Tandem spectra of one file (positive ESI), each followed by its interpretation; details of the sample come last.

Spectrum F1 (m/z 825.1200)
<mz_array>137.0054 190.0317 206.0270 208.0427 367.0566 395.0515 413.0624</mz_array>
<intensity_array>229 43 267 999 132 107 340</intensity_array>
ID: Unassigned. Elutes at 5.6 min.

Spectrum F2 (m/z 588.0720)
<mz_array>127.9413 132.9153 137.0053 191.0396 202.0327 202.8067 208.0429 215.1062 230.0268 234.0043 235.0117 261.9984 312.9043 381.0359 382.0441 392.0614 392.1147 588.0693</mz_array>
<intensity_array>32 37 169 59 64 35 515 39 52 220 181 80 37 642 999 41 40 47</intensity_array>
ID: Unknown. Elutes at 5.5 min.

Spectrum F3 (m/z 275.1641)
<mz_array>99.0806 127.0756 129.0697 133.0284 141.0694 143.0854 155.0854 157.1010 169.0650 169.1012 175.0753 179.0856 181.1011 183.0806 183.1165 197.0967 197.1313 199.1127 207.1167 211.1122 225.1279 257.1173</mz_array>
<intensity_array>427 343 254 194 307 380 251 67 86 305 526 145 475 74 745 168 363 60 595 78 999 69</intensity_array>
<ion>"C6H11O+" "C7H11O2+" "C10H9+" "C8H5O2+" "C11H9+" "C11H11+" "C12H11+" "C12H13+" "" "C13H13+" "C11H11O2+" "C14H11+" "C14H13+" "" "C14H15+" "C14H13O+" "" "" "C16H15+" "C15H15O+" "C16H17O+" ""</ion>
ID: The ion is C17H23O3+. Estimated probability 1.00. Elutes at 5.2 min.

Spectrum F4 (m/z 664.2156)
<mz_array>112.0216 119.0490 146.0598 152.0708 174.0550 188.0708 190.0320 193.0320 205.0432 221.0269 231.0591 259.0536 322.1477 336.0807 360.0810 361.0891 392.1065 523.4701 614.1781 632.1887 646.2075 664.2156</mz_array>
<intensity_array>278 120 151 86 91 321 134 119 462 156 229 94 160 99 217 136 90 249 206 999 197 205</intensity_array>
<ion>"C5H6NS+" "C8H7O+" "C9H8NO+" "" "" "" "" "" "" "" "" "" "" "" "" "" "" "" "C28H27F3N7O4S+" "C28H29F3N7O5S+" "C29H31F3N7O5S+" "C29H33F3N7O6S+ (precursor)"</ion>
ID: Level 4: C29H32F3N7O6S | [M+H]+. Elutes at 4.9 min.

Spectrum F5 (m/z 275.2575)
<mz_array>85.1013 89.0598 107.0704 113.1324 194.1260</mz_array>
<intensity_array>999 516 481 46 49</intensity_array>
<ion>"C6H13+" "" "C4H11O3+" "C8H17+" ""</ion>
ID: C16H35O3+; most likely C16H34O3 as [M+H]+. No structure assigned. Likely class: Organooxygen compounds. Estimated probability 0.99. Elutes at 5.4 min.
Ranked candidates for C16H34O3 [M+H]+: 30% 2-(2-dodecoxyethoxy)ethanol, CCCCCCCCCCCCOCCOCCO; 70% something else

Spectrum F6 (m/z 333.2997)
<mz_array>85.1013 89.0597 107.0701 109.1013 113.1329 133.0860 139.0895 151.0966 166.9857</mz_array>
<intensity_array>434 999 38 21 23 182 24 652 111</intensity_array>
<ion>"C6H13+" "" "" "" "" "" "" "C6H15O4+" ""</ion>
ID: The ion is C19H41O4+. Likely class: Organooxygen compounds. Estimated probability 1.00. Elutes at 5.5 min.

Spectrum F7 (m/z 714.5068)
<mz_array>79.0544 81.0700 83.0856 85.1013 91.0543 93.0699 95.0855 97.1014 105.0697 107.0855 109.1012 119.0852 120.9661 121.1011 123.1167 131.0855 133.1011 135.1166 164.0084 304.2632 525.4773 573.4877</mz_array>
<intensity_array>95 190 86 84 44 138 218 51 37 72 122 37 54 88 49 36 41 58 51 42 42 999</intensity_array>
<ion>"C6H7+" "C6H9+" "C6H11+" "C6H13+" "C7H7+" "C7H9+" "C7H11+" "C7H13+" "" "C8H11+" "C8H13+" "" "" "C9H13+" "C9H15+" "" "C10H13+" "C10H15+" "" "C20H34NO+" "" "C37H65O4+"</ion>
ID: PE 34:3, C39H72NO8P, [M+H]+; phosphatidylethanolamine by its class-specific fragments. Sum composition; the individual chains are not resolved. Elutes at 5.5 min.

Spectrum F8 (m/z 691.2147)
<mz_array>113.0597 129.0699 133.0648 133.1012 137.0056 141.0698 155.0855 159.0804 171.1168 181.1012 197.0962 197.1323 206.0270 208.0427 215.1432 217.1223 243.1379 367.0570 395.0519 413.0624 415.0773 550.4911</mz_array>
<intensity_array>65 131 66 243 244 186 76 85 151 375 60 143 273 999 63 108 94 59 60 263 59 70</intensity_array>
<ion>"C6H9O2+" "C10H9+" "C9H9O+" "C10H13+" "C7H5OS+" "C11H9+" "C12H11+" "C11H11O+" "C13H15+" "" "" "C15H17+" "C10H8NO2S+" "C10H10NO2S+" "C15H19O+" "C14H17O2+" "C16H19O2+" "" "C9H20N2O11PS+" "C9H22N2O12PS+" "C9H24N2O12PS+" ""</ion>
ID: Precursor ion composition C25H44N2O16PS+; no structure assigned. Elutes at 5.3 min.

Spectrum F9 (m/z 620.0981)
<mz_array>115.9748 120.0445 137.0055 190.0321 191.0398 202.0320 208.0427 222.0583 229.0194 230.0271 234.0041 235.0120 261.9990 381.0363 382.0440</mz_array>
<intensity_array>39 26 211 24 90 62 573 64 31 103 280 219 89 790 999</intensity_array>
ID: No confident match or formula. Elutes at 5.3 min.

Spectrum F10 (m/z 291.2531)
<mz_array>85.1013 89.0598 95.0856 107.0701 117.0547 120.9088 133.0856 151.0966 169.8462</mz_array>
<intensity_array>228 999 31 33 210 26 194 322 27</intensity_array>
<ion>"C6H13+" "" "" "" "C5H9O3+" "" "" "C6H15O4+" ""</ion>
ID: The ion is C16H35O4+. Likely class: Organooxygen compounds. Estimated probability 1.00. Elutes at 5.2 min.

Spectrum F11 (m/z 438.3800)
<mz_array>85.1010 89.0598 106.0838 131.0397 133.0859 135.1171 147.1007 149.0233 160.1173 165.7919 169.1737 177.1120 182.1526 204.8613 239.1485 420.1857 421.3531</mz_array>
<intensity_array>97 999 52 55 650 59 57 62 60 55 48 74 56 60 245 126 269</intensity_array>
<ion>"C6H13+" "" "" "" "" "C10H15+" "C7H15O3+" "" "" "" "" "" "" "" "C10H23O6+" "" "C23H49O6+"</ion>
ID: C23H52NO6+; most likely C23H48O6 as [M+NH4]+. No structure assigned. Likely class: Organooxygen compounds. Estimated probability 0.94. Elutes at 5.6 min.
Ranked candidates for C23H48O6 [M+NH4]+: 30% 2-[2-[2-[2-(2-tridecoxyethoxy)ethoxy]ethoxy]ethoxy]ethanol, CCCCCCCCCCCCCOCCOCCOCCOCCOCCO; 70% something else

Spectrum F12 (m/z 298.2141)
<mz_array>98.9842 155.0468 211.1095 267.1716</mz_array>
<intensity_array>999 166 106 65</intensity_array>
<ion>"H4O4P+" "C4H12O4P+" "C8H20O4P+" "C12H28O4P+"</ion>
ID: The ion is C13H33NO4P+. Likely class: Organic phosphoric acids and derivatives. Estimated probability 0.96. Elutes at 5.1 min.

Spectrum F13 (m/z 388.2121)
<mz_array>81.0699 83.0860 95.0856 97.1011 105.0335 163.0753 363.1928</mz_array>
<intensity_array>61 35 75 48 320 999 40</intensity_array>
<ion>"C6H9+" "" "C7H11+" "C7H13+" "C7H5O+" "C10H11O2+" ""</ion>
ID: The ion is C22H30NO5+. Estimated probability 0.98. Elutes at 5.3 min.

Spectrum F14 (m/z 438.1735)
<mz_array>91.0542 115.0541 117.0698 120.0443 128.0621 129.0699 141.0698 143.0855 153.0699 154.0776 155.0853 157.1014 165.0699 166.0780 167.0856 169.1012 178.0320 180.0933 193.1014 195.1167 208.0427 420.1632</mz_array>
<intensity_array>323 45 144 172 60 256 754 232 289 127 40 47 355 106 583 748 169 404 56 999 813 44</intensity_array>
<ion>"C7H7+" "C9H7+" "C9H9+" "C7H6NO+" "" "C10H9+" "C11H9+" "C11H11+" "C12H9+" "C12H10+•" "C12H11+" "C12H13+" "C13H9+" "C13H10+•" "C13H11+" "C13H13+" "C9H8NOS+" "C14H12+•" "C15H13+" "C15H15+" "C10H10NO2S+" "C25H26NO3S+"</ion>
ID: The ion is C25H28NO4S+. Estimated probability 0.96. Elutes at 5.1 min.

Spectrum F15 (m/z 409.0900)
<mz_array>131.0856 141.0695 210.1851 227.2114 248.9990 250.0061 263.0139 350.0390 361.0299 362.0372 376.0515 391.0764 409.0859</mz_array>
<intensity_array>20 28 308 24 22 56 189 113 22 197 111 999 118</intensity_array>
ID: Unknown. Elutes at 5.3 min.

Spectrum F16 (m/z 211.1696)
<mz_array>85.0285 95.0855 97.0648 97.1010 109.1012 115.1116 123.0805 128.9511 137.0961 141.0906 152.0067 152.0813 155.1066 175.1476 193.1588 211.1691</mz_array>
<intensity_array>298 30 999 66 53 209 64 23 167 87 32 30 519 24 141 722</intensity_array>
<ion>"C4H5O2+" "" "C6H9O+" "C7H13+" "C8H13+" "C7H15O+" "C8H11O+" "" "C9H13O+" "C8H13O2+" "" "" "C9H15O2+" "" "C13H21O+" "C13H23O2+ (precursor)"</ion>
ID: The ion is C13H23O2+. Estimated probability 1.00. Elutes at 4.9 min.

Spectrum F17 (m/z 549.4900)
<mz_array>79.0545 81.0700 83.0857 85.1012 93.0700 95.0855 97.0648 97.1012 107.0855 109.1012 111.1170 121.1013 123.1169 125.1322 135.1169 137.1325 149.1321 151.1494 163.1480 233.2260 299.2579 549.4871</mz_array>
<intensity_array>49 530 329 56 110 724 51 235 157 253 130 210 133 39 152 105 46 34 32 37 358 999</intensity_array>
<ion>"C6H7+" "C6H9+" "C6H11+" "C6H13+" "C7H9+" "C7H11+" "C6H9O+" "C7H13+" "C8H11+" "C8H13+" "C8H15+" "C9H13+" "C9H15+" "C9H17+" "C10H15+" "C10H17+" "C11H17+" "" "C12H19+" "C17H29+" "C18H35O3+" "C35H65O4+ (precursor)"</ion>
ID: C35H65O4+; most likely C35H66O5 as [M+H-H2O]+. No structure assigned. Likely class: Glycerolipids. Estimated probability 0.90. Elutes at 5.4 min.

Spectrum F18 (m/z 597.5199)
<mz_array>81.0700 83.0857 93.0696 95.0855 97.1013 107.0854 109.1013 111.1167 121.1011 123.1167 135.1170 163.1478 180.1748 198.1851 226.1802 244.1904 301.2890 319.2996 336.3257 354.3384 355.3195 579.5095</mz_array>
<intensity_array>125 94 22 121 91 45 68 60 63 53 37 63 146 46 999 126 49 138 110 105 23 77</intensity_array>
<ion>"C6H9+" "C6H11+" "" "C7H11+" "C7H13+" "C8H11+" "C8H13+" "C8H15+" "C9H13+" "C9H15+" "" "C12H19+" "C12H22N+" "C12H24NO+" "C13H24NO2+" "C13H26NO3+" "C22H37+" "C22H39O+" "C22H42NO+" "" "" "C35H67N2O4+"</ion>
ID: Ion formula probably C35H69N2O5+. Estimated probability 0.86. Elutes at 5.7 min.

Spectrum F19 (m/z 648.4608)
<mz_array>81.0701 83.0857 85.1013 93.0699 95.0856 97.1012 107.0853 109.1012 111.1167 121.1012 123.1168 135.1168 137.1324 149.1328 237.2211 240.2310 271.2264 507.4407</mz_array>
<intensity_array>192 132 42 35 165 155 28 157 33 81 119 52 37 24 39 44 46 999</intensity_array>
<ion>"C6H9+" "C6H11+" "C6H13+" "" "C7H11+" "C7H13+" "" "C8H13+" "" "C9H13+" "C9H15+" "C10H15+" "" "" "" "C15H30NO+" "C16H31O3+" "C32H59O4+"</ion>
ID: phosphatidylethanolamine; PE 29:1; C34H66NO8P; [M+H]+. Elutes at 5.4 min.

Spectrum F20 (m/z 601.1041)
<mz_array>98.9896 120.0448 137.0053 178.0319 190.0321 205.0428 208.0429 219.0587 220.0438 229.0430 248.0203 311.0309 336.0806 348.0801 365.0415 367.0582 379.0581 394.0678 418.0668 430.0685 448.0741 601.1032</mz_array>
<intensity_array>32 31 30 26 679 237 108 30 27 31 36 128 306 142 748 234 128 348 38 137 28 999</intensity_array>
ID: Not annotated. Elutes at 5.1 min.

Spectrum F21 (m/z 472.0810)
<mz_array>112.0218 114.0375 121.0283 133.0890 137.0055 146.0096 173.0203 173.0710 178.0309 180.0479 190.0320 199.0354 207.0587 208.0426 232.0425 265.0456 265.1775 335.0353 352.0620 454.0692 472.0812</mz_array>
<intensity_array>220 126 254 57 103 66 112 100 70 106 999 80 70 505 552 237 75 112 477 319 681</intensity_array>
<ion>"" "C5H8NS+" "C7H5O2+" "" "C7H5OS+" "" "" "C10H9N2O+" "" "" "C10H8NOS+" "" "" "" "" "" "" "" "" "C20H11F3N7OS+" "C20H13F3N7O2S+ (precursor)"</ion>
ID: Formula C20H12F3N7O2S ([M+H]+), rings plus double bonds: 17. No structure assigned. Elutes at 5.3 min.

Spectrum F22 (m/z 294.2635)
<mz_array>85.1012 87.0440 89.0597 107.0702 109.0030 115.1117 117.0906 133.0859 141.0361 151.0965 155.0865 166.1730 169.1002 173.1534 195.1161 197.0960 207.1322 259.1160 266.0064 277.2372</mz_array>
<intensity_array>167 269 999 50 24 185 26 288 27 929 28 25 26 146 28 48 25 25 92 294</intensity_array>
<ion>"C6H13+" "C4H7O2+" "" "C4H11O3+" "" "C7H15O+" "" "" "" "C6H15O4+" "" "" "" "" "" "" "" "" "" "C15H33O4+"</ion>
ID: C15H36NO4+; most likely C15H32O4 as [M+NH4]+. No structure assigned. Likely class: Organooxygen compounds. Estimated probability 0.97. Elutes at 5.0 min.
Ranked candidates for C15H32O4 [M+NH4]+: 45% 2-[2-(2-nonoxyethoxy)ethoxy]ethanol, CCCCCCCCCOCCOCCOCCO; 4% 2-[2-[2-(7-methyloctoxy)ethoxy]ethoxy]ethanol, CC(C)CCCCCCOCCOCCOCCO; 51% something else

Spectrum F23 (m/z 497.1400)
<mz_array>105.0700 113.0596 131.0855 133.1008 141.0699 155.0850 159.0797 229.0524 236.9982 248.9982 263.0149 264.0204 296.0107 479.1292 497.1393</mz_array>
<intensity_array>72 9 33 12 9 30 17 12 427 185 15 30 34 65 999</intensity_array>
<ion>"C8H9+" "" "C10H11+" "" "" "C12H11+" "C11H11O+" "" "C5H5N2O9+" "C6H5N2O9+" "" "" "" "C21H23N2O11+" "C21H25N2O12+ (precursor)"</ion>
ID: Formula only (level 4): C21H24N2O12, [M+H]+. Elutes at 5.1 min.

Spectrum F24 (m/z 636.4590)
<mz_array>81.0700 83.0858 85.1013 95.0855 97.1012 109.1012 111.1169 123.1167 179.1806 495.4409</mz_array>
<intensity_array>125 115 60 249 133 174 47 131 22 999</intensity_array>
<ion>"C6H9+" "C6H11+" "C6H13+" "C7H11+" "C7H13+" "C8H13+" "C8H15+" "C9H15+" "" "C31H59O4+"</ion>
ID: Lipid: PE 28:0 (C33H66NO8P, [M+H]+). Elutes at 5.4 min.

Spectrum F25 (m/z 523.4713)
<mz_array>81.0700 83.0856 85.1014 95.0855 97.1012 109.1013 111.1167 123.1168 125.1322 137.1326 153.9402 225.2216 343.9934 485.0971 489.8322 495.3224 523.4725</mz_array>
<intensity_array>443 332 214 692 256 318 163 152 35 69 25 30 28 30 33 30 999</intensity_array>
<ion>"C6H9+" "C6H11+" "C6H13+" "C7H11+" "C7H13+" "C8H13+" "C8H15+" "C9H15+" "C9H17+" "C10H17+" "" "C15H29O+" "" "" "" "" "C33H63O4+ (precursor)"</ion>
ID: Ion formula probably C33H63O4+. Estimated probability 0.66. Elutes at 5.3 min.

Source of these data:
Species: Pseudomonas
MS platform: Q Exactive
Preparation in this study: Crude Pseudomonas extract fractionated by SPE (20-100%) and numbered chromatographic fractions; LC-MS/MS on a Q Exactive.
Run details: fraction: 1
Data set: Fractions Pseudomonas
Accession: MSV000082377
